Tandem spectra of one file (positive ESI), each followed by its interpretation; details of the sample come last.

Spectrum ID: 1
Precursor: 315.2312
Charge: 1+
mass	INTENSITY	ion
67.0546	22	C5H7+
80.9480	37
81.0700	54	C6H9+
91.0542	43	C7H7+
93.0699	29	C7H9+
95.0855	31	C7H11+
105.0700	27	C8H9+
107.0854	27	C8H11+
117.0696	57	C9H9+
119.0857	36	C9H11+
121.1013	31	C9H13+
129.0698	21	C10H9+
131.0857	45	C10H11+
133.1009	41
145.1010	32	C11H13+
149.0597	51	C9H9O2+
159.1170	40	C12H15+
173.1325	23	C13H17+
185.1325	27	C14H17+
265.1945	22	C20H25+
283.2049	29	C20H27O+
315.2310	100	precursor
Call: The ion is C21H31O2+. tR 289 s.

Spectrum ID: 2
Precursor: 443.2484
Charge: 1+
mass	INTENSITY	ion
69.0702	2
71.0859	1
73.0286	100	C3H5O2+
80.9482	4
81.0702	3
87.0441	5	C4H7O2+
89.0597	83	C4H9O2+
95.0857	2
107.0856	1
109.1013	3
117.0549	3
117.0912	1
123.1173	3
133.0859	44
135.1170	1
177.1121	10	C8H17O4+
205.1084	3
Call: Likely formula C19H38O11 ([M+H]+, ion C19H39O11+). tR 288 s.
Chance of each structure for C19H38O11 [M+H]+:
  O=COCCOCCOCCOCCOCCOCCOCCOCCOCCO (in silico) (0.17)
  O=C(O)CCOCCOCCOCCOCCOCCOCCOCCOCCO (0.05)
  not listed (0.78)

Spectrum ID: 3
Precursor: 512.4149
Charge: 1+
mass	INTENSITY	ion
57.0704	2
59.0609	2
71.0858	2
72.9651	1
80.9482	6
81.0701	2
83.0855	1
85.1013	2
87.0441	1
89.0597	100	C4H9O2+
90.0631	2
95.0857	2
101.0710	2
133.0859	75
177.1121	20	C8H17O4+
218.2779	1
221.1378	2
239.1499	3
283.1740	2
327.2006	34	C14H31O8+
328.2032	2
447.3461	2
Call: Likely formula C26H54O8 ([M+NH4]+, ion C26H58NO8+). tR 291 s.
Chance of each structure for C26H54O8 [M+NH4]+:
  Dodecylheptaglycol, CCCCCCCCCCCCOCCOCCOCCOCCOCCOCCOCCO (0.30)
  CCCCCCCCCCC(C)OCCOCCOCCOCCOCCOCCOCCO (in silico) (0.05)
  not listed (0.65)

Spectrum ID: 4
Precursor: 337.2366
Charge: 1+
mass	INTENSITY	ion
55.0183	21	C3H3O+
57.0703	20	C4H9+
69.0702	25	C5H9+
81.0700	28	C6H9+
89.0597	30
93.0697	28	C7H9+
95.0855	32	C7H11+
97.0648	72	C6H9O+
107.0854	29	C8H11+
109.1013	27	C8H13+
121.0648	19	C8H9O+
121.1013	30	C9H13+
133.1011	22
135.1166	22	C10H15+
137.0964	19	C9H13O+
163.1117	82	C11H15O+
259.2054	31	C18H27O+
277.2158	67	C18H29O2+
287.2000	100	C19H27O2+
305.2102	45	C19H29O3+
319.2265	94	C20H31O3+
337.2377	55	precursor
Call: The ion is C20H33O4+. tR 283 s.

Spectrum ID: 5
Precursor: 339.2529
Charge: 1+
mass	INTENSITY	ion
69.0701	12	C5H9+
71.0857	33	C5H11+
81.0699	22	C6H9+
93.0698	11	C7H9+
95.0854	23	C7H11+
99.0804	34	C6H11O+
107.0854	12	C8H11+
109.0647	17	C7H9O+
109.1011	11	C8H13+
119.0854	13	C9H11+
163.1117	10	C11H15O+
165.1273	87	C11H17O+
177.1273	17	C12H17O+
181.1585	25	C12H21O+
261.2208	33	C18H29O+
271.2052	10	C19H27O+
279.2311	10	C18H31O2+
289.2154	100	C19H29O2+
290.2187	11
307.2258	28	C19H31O3+
321.2419	89	C20H33O3+
322.2453	10
Call: Likely formula C20H34O4 ([M+H]+, ion C20H35O4+). tR 293 s.

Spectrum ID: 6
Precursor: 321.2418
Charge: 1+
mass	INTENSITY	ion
69.0701	4	C5H9+
71.0857	10	C5H11+
81.0700	7	C6H9+
93.0698	6	C7H9+
95.0855	9	C7H11+
99.0804	6	C6H11O+
105.0699	4	C8H9+
107.0855	5	C8H11+
109.0648	13	C7H9O+
109.1014	4	C8H13+
119.0855	5	C9H11+
137.0961	5	C9H13O+
161.1324	4	C12H17+
163.1118	5	C11H15O+
165.1274	100	C11H17O+
166.1304	5
177.1273	9	C12H17O+
191.1429	5	C13H19O+
261.2211	10	C18H29O+
271.2056	5	C19H27O+
289.2157	50	C19H29O2+
321.2424	48	precursor
Call: The ion is C20H33O3+. tR 293 s.
Chance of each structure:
  methyl (E)-9-(3-methyl-5-pentylfuran-2-yl)non-8-enoate, CCCCCc1cc(C)c(C=CCCCCCCC(=O)OC)o1 as [M+H]+ (0.27)
  methyl 9-hydroxy-9-(3-methyl-5-pentylfuran-2-yl)nonanoate, CCCCCc1cc(C)c(C(O)CCCCCCCC(=O)OC)o1 as [M+H-H2O]+ (0.06)
  not listed (0.67)

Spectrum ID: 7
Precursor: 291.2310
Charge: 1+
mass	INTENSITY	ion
67.0545	27	C5H7+
69.0701	17	C5H9+
79.0544	54	C6H7+
81.0699	43	C6H9+
91.0540	15	C7H7+
93.0698	100	C7H9+
95.0855	39	C7H11+
105.0698	13	C8H9+
107.0854	65	C8H11+
109.1012	22	C8H13+
119.0855	18	C9H11+
121.1011	77	C9H13+
131.0855	10	C10H11+
133.1011	21
135.1167	91	C10H15+
147.1167	16	C11H15+
149.1324	51	C11H17+
161.1322	12	C12H17+
163.1479	16	C12H19+
175.1479	10	C13H19+
259.2057	12	C18H27O+
291.2311	67	precursor
Call: The ion is C19H31O2+. tR 286 s.

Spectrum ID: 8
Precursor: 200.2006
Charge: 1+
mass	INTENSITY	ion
55.0546	17	C4H7+
57.0704	6	C4H9+
69.0701	27	C5H9+
70.0654	19	C4H8N+
74.0966	16	C4H12N+
76.9281	8
82.9450	6
83.0856	19	C6H11+
84.0809	21	C5H10N+
97.1012	11	C7H13+
104.0704	6
117.9601	14
128.9508	25
135.9451	8
136.0009	7
146.9613	18
153.9557	7
153.9754	5
154.0115	8
158.9614	6
182.1897	5	C12H24N+
200.2008	100	precursor
Call: Likely formula C12H25NO ([M+H]+, ion C12H26NO+). tR 295 s.

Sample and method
Source given for the study: environmental samples
MS platform: Q Exactive
Preparation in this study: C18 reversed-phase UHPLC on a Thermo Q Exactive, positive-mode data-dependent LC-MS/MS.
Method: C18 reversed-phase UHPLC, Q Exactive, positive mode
Study: EMP 500 Metabolomics
Accession: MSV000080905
